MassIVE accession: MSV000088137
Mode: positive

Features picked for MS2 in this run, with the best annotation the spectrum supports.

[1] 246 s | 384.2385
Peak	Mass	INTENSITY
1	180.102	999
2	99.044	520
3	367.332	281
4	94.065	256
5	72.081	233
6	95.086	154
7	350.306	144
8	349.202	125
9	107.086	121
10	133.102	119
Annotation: Composition C20H34NO6+; not identified further. (p = 0.93).
Peaks:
95.086 = C7H11+
99.044 = C5H7O2+
107.086 = C8H11+
133.102 = C10H13+
180.102 = C10H14NO2+
349.202 = C20H29O5+

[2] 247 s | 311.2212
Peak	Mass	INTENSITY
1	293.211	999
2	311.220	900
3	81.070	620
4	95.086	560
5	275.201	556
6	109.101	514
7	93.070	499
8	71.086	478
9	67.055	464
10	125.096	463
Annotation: No confident match or formula.

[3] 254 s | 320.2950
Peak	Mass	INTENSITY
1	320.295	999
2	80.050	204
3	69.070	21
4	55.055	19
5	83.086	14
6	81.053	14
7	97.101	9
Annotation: Likely formula C21H38NO ([M]+, ion C21H38NO+). Class: Pyridines and derivatives. (p = 0.85).
Peaks:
55.055 = C4H7+
69.070 = C5H9+
80.050 = C5H6N+
83.086 = C6H11+
97.101 = C7H13+
320.295 = precursor
Possible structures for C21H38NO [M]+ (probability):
16-pyridin-1-ium-1-ylhexadecan-1-ol, OCCCCCCCCCCCCCCCC[n+]1ccccc1 (0.16)
not listed (0.84)

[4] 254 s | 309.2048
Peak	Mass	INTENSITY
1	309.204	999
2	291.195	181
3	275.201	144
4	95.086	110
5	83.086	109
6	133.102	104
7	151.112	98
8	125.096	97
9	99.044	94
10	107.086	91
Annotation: No confident match or formula.

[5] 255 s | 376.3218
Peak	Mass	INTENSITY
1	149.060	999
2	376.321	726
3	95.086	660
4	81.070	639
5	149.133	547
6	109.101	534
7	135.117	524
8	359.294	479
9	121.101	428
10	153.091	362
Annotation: Best ion formula, uncertain: C24H42NO2+. (p = 0.75).
Peaks:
81.070 = C6H9+
95.086 = C7H11+
109.101 = C8H13+
121.101 = C9H13+
135.117 = C10H15+
149.060 = C9H9O2+
149.133 = C11H17+
153.091 = C9H13O2+
359.294 = C24H39O2+
376.321 = precursor

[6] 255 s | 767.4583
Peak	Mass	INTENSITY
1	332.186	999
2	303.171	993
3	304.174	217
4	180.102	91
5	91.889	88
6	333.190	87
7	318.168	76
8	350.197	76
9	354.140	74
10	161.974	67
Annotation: Unknown.

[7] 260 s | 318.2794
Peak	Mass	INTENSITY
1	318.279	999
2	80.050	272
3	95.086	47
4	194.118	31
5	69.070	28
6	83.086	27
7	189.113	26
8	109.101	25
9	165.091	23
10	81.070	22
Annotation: Composition C21H36NO+; not identified further. (p = 0.97).
Peaks:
69.070 = C5H9+
80.050 = C5H6N+
81.070 = C6H9+
83.086 = C6H11+
95.086 = C7H11+
109.101 = C8H13+
318.279 = precursor
Possible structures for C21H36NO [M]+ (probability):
16-pyridin-1-ium-1-ylhexadecanal, O=CCCCCCCCCCCCCCCC[n+]1ccccc1 (0.06)
CC(=O)CCCCCCCCCCCCCC[n+]1ccccc1 (in silico) (0.05)
not listed (0.89)

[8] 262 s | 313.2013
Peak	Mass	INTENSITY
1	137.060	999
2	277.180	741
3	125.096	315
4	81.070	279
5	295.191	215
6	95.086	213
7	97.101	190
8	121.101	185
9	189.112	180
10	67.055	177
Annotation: Likely formula C17H28O5 ([M+H]+, ion C17H29O5+). (p = 0.89).
Peaks:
67.055 = C5H7+
81.070 = C6H9+
95.086 = C7H11+
97.101 = C7H13+
121.101 = C9H13+
125.096 = C8H13O+
137.060 = C8H9O2+
189.112 = C9H17O4+
277.180 = C17H25O3+
295.191 = C17H27O4+
Possible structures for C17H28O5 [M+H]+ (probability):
11-(2-hydroxy-3,4-dimethyl-5-oxofuran-2-yl)undecanoic acid, CC1=C(C)C(O)(CCCCCCCCCCC(=O)O)OC1=O (0.46)
not listed (0.54)

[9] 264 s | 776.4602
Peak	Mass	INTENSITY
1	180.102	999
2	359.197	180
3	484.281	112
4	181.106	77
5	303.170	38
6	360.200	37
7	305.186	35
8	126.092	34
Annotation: No confident match or formula.

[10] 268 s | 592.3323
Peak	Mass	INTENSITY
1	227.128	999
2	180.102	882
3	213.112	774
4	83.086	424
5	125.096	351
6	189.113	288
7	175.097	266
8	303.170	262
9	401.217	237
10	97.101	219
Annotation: Composition C28H50NO12+; not identified further. (p = 0.98).
Peaks:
83.086 = C6H11+
97.101 = C7H13+
125.096 = C8H13O+
175.097 = C8H15O4+
180.102 = C10H14NO2+
189.113 = C9H17O4+
213.112 = C11H17O4+
227.128 = C12H19O4+
401.217 = C20H33O8+

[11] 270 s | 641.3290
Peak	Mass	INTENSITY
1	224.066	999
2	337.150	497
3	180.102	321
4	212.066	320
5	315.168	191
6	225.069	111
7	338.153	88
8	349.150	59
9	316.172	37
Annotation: Unknown.

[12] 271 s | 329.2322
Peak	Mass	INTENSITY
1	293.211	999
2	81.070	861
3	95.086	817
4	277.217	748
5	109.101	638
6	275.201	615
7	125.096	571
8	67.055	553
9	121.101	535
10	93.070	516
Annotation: Composition C18H33O5+; not identified further. (p = 1.00).
Peaks:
67.055 = C5H7+
81.070 = C6H9+
93.070 = C7H9+
95.086 = C7H11+
109.101 = C8H13+
121.101 = C9H13+
125.096 = C8H13O+
275.201 = C18H27O2+
293.211 = C18H29O3+

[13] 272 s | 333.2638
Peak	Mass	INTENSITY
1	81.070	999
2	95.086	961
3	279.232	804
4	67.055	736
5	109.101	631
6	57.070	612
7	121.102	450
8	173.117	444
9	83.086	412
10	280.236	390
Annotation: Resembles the [M+H]+ spectrum of FA 18:1;O2 (m/z 315.2530); the precursor differs by +H2O. Ion formula C18H37O5+. The scaffold is a hypothesis.
Peaks:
57.070 = C4H9+
67.055 = C5H7+
81.070 = C6H9+
83.086 = C6H11+
95.086 = C7H11+
109.101 = C8H13+
121.102 = C9H13+
279.232 = C18H31O2+

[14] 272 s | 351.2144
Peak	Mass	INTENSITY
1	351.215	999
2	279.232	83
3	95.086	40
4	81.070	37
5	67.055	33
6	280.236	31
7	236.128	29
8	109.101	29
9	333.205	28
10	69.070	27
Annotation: Likely formula C18H32O5 ([M+Na]+, ion C18H32NaO5+). (p = 0.91).
Peaks:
67.055 = C5H7+
69.070 = C5H9+
81.070 = C6H9+
95.086 = C7H11+
109.101 = C8H13+
333.205 = C18H30NaO4+
351.215 = precursor

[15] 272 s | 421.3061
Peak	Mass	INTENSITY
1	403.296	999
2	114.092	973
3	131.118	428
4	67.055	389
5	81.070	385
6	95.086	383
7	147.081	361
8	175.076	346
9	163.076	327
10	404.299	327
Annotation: Likely formula C24H40N2O4 ([M+H]+, ion C24H41N2O4+). (p = 0.81).
Peaks:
67.055 = C5H7+
81.070 = C6H9+
95.086 = C7H11+
114.092 = C6H12NO+
131.118 = C6H15N2O+
147.081 = C10H11O+
163.076 = C10H11O2+
175.076 = C11H11O2+
403.296 = C24H39N2O3+

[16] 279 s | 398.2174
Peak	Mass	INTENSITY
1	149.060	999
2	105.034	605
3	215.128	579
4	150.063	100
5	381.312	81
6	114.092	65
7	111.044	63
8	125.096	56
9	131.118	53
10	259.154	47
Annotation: Likely formula C20H28O7 ([M+NH4]+, ion C20H32NO7+). (p = 0.97).
Peaks:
105.034 = C7H5O+
111.044 = C6H7O2+
125.096 = C8H13O+
149.060 = C9H9O2+
215.128 = C11H19O4+
259.154 = C13H23O5+
Possible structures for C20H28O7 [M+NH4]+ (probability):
O=C(O)CCCCCCCC(=O)OCCOCCOC(=O)c1ccccc1 (in silico) (0.14)
not listed (0.86)

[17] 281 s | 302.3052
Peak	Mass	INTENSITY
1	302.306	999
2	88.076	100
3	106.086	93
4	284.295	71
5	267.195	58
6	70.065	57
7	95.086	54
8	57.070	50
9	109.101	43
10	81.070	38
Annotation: Composition C18H40NO2+; not identified further. (p = 1.00).
Peaks:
57.070 = C4H9+
81.070 = C6H9+
95.086 = C7H11+
109.101 = C8H13+
284.295 = C18H38NO+
302.306 = precursor

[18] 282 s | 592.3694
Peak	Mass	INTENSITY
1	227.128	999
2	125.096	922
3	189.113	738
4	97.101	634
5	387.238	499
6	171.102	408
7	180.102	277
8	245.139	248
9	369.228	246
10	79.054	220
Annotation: Composition C29H54NO11+; not identified further. (p = 1.00).
Peaks:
79.054 = C6H7+
97.101 = C7H13+
125.096 = C8H13O+
171.102 = C9H15O3+
180.102 = C10H14NO2+
189.113 = C9H17O4+
227.128 = C12H19O4+
245.139 = C12H21O5+
369.228 = C20H33O6+
387.238 = C20H35O7+

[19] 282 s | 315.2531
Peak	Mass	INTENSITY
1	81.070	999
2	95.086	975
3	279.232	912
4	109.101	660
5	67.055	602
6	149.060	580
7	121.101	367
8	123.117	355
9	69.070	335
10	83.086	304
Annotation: Likely formula C18H34O4 ([M+H]+, ion C18H35O4+). (p = 0.77).
Peaks:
67.055 = C5H7+
69.070 = C5H9+
81.070 = C6H9+
83.086 = C6H11+
95.086 = C7H11+
109.101 = C8H13+
121.101 = C9H13+
123.117 = C9H15+
279.232 = C18H31O2+
Possible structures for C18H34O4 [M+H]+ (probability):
18-hydroxy-(9,10)-epoxy-octadecanoate, O=C(O)CCCCCCCC1OC1CCCCCCCCO (0.10)
not listed (0.90)

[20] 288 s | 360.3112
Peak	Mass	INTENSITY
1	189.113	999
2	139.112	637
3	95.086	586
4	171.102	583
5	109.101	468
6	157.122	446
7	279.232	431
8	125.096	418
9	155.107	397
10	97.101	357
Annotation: Best ion formula, uncertain: C20H42NO4+. (p = 0.81).
Peaks:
95.086 = C7H11+
97.101 = C7H13+
109.101 = C8H13+
125.096 = C8H13O+
139.112 = C9H15O+
155.107 = C9H15O2+
157.122 = C9H17O2+
171.102 = C9H15O3+
189.113 = C9H17O4+
279.232 = C18H31O2+

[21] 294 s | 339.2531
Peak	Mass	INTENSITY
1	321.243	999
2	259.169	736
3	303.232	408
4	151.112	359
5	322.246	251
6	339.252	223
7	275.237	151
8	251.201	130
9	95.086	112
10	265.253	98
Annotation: Composition C20H35O4+; not identified further. (p = 0.98).
Peaks:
95.086 = C7H11+
151.112 = C10H15O+
251.201 = C16H27O2+
259.169 = C17H23O2+
265.253 = C18H33O+
275.237 = C19H31O+
303.232 = C20H31O2+
321.243 = C20H33O3+
339.252 = precursor

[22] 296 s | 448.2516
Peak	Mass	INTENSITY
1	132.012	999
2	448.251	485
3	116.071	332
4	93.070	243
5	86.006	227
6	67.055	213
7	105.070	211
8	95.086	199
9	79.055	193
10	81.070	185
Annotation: Ion C25H38NO4S+; neutral C25H37NO4S, RDBE 8; structure open.
Peaks:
67.055 = C5H7+
79.055 = C6H7+
81.070 = C6H9+
86.006 = C3H4NS+
93.070 = C7H9+
95.086 = C7H11+
105.070 = C8H9+
116.071 = C5H10NO2+
132.012 = C4H6NO2S+
448.251 = precursor

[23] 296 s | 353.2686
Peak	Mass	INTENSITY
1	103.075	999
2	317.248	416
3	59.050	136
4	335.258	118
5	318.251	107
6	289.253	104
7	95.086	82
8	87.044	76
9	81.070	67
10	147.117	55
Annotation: Likely formula C21H36O4 ([M+H]+, ion C21H37O4+). (p = 0.85).
Peaks:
59.050 = C3H7O+
81.070 = C6H9+
87.044 = C4H7O2+
95.086 = C7H11+
103.075 = C5H11O2+
147.117 = C11H15+
289.253 = C20H33O+
317.248 = C21H33O2+
335.258 = C21H35O3+

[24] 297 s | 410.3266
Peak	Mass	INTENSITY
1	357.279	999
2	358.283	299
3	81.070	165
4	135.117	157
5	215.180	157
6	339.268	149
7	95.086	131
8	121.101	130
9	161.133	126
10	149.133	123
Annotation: ChenoDeoxyCholic acid, C24H40O4, [M+NH4]+, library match (level 2). SMILES CC(CCC(=O)O)C1CCC2C3C(O)CC4CC(O)CCC4(C)C3CCC12C The isomer Deoxycholic acid (CC(CCC(=O)O)C1CCC2C3CCC4CC(O)CCC4(C)C3CC(O)C12C) fits about as well.
Peaks:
81.070 = C6H9+
95.086 = C7H11+
121.101 = C9H13+
135.117 = C10H15+
149.133 = C11H17+
161.133 = C12H17+
215.180 = C16H23+
339.268 = C24H35O+
357.279 = C24H37O2+

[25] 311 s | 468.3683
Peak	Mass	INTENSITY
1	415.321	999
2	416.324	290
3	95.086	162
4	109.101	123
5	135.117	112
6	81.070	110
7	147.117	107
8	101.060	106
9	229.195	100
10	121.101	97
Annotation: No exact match. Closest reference: ChenoDeoxyCholic acid, CC(CCC(=O)O)C1CCC2C3C(O)CC4CC(O)CCC4(C)C3CCC12C ([M+NH4]+ 410.3265), shifted by +58.0419 (+C3H6O). Ion C27H50NO5+, neutral C27H46O5. The link is tentative.
Peaks:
81.070 = C6H9+
95.086 = C7H11+
101.060 = C5H9O2+
109.101 = C8H13+
121.101 = C9H13+
135.117 = C10H15+
147.117 = C11H15+
229.195 = C17H25+
415.321 = C27H43O3+

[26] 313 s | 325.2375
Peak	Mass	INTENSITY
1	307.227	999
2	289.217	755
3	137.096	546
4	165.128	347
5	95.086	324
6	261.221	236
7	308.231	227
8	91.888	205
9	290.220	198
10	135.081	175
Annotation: Likely formula C19H32O4 ([M+H]+, ion C19H33O4+). (p = 0.81).
Peaks:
95.086 = C7H11+
135.081 = C9H11O+
137.096 = C9H13O+
165.128 = C11H17O+
261.221 = C18H29O+
289.217 = C19H29O2+
307.227 = C19H31O3+

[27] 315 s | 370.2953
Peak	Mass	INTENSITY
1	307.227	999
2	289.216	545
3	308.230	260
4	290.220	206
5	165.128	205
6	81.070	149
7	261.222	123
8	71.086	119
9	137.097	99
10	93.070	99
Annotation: Likely formula C21H36O4 ([M+NH4]+, ion C21H40NO4+). (p = 0.91).
Peaks:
71.086 = C5H11+
81.070 = C6H9+
93.070 = C7H9+
137.097 = C9H13O+
165.128 = C11H17O+
261.222 = C18H29O+
289.216 = C19H29O2+
307.227 = C19H31O3+

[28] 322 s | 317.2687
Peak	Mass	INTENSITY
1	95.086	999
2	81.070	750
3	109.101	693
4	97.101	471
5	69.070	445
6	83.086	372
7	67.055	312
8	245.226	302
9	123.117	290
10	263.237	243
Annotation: Composition C18H37O4+; not identified further. This ion alone may not settle the call. (p = 0.94).
Peaks:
67.055 = C5H7+
69.070 = C5H9+
81.070 = C6H9+
83.086 = C6H11+
95.086 = C7H11+
97.101 = C7H13+
109.101 = C8H13+
123.117 = C9H15+
245.226 = C18H29+
263.237 = C18H31O+

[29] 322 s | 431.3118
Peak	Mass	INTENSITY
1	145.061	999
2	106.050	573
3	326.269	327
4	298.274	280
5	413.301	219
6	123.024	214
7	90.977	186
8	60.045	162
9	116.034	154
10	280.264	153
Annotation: Likely formula C22H42N2O6 ([M+H]+, ion C22H43N2O6+). Class: Carboxylic acids and derivatives. (p = 0.97).
Peaks:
60.045 = C2H6NO+
106.050 = C3H8NO3+
116.034 = C4H6NO3+
145.061 = C5H9N2O3+
280.264 = C18H34NO+
298.274 = C18H36NO2+
326.269 = C19H36NO3+
413.301 = C22H41N2O5+
Possible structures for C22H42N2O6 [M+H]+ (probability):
N-3-hydroxy-13-methyl-hexadecanoyl glycyl-serine, CC(C)CCCCCCCCCCCC(O)CC(=O)NCC(=O)NC(CO)C(=O)O (0.30)
CCCCCCCCCCCCCCC(O)CC(=O)NCC(=O)NC(CO)C(=O)O (in silico) (0.03)
CCCC(C)CCCCCCCCCC(O)CC(=O)NCC(=O)NC(CO)C(=O)O (0.03)
not listed (0.64)

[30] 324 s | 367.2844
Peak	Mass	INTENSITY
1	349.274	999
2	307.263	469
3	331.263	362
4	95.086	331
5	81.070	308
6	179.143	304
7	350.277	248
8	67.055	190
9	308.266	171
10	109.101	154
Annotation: Composition C22H39O4+; not identified further. (p = 1.00).
Peaks:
67.055 = C5H7+
81.070 = C6H9+
95.086 = C7H11+
109.101 = C8H13+
179.143 = C12H19O+
307.263 = C20H35O2+
331.263 = C22H35O2+
349.274 = C22H37O3+

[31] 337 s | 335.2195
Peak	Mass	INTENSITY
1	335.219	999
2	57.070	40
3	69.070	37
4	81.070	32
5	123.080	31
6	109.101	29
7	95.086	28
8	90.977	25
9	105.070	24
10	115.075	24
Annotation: Composition C18H32NaO4+; not identified further. This ion alone may not settle the call. (p = 0.91).
Peaks:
57.070 = C4H9+
69.070 = C5H9+
81.070 = C6H9+
95.086 = C7H11+
105.070 = C8H9+
109.101 = C8H13+
115.075 = C6H11O2+
123.080 = C8H11O+
335.219 = precursor

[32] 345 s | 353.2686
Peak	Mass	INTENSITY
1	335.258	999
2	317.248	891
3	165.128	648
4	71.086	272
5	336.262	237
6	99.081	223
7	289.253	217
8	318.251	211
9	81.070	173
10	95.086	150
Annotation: Likely formula C21H36O4 ([M+H]+, ion C21H37O4+). (p = 0.92).
Peaks:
71.086 = C5H11+
81.070 = C6H9+
95.086 = C7H11+
99.081 = C6H11O+
165.128 = C11H17O+
289.253 = C20H33O+
317.248 = C21H33O2+
335.258 = C21H35O3+

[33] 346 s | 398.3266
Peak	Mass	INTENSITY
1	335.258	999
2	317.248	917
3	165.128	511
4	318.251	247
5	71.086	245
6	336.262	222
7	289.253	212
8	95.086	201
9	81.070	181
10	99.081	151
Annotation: Likely formula C23H40O4 ([M+NH4]+, ion C23H44NO4+). (p = 0.98).
Peaks:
71.086 = C5H11+
81.070 = C6H9+
95.086 = C7H11+
99.081 = C6H11O+
165.128 = C11H17O+
289.253 = C20H33O+
317.248 = C21H33O2+
335.258 = C21H35O3+

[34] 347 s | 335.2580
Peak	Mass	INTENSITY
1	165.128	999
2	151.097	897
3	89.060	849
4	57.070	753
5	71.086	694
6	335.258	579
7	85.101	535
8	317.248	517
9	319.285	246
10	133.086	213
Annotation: Composition C21H35O3+; not identified further. (p = 0.99) May be an in-source fragment of 32.
Peaks:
57.070 = C4H9+
71.086 = C5H11+
85.101 = C6H13+
165.128 = C11H17O+
317.248 = C21H33O2+
335.258 = precursor

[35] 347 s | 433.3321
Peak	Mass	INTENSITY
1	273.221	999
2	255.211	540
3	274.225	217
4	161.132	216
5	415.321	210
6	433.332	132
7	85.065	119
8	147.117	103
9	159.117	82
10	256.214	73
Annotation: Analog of Tigogenin (CC1CCC2(OC1)OC1CC3C4CCC5CC(O)CCC5(C)C4CCC3(C)C1C2C); mass difference +15.9949, +O. That gives C27H44O4 ([M+H]+). The formula is firmer than the structure.
Peaks:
85.065 = C5H9O+
147.117 = C11H15+
159.117 = C12H15+
161.132 = C12H17+
255.211 = C19H27+
273.221 = C19H29O+
433.332 = precursor

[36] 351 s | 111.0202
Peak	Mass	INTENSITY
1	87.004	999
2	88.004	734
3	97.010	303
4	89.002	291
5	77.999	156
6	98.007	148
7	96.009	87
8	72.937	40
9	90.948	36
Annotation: Unknown.

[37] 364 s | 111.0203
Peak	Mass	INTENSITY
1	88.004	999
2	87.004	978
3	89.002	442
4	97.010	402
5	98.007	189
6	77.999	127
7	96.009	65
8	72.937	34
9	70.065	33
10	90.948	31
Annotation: Not annotated.

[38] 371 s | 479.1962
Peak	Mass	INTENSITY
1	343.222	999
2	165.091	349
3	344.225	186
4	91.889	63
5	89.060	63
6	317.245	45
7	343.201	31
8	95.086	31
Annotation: Unknown.
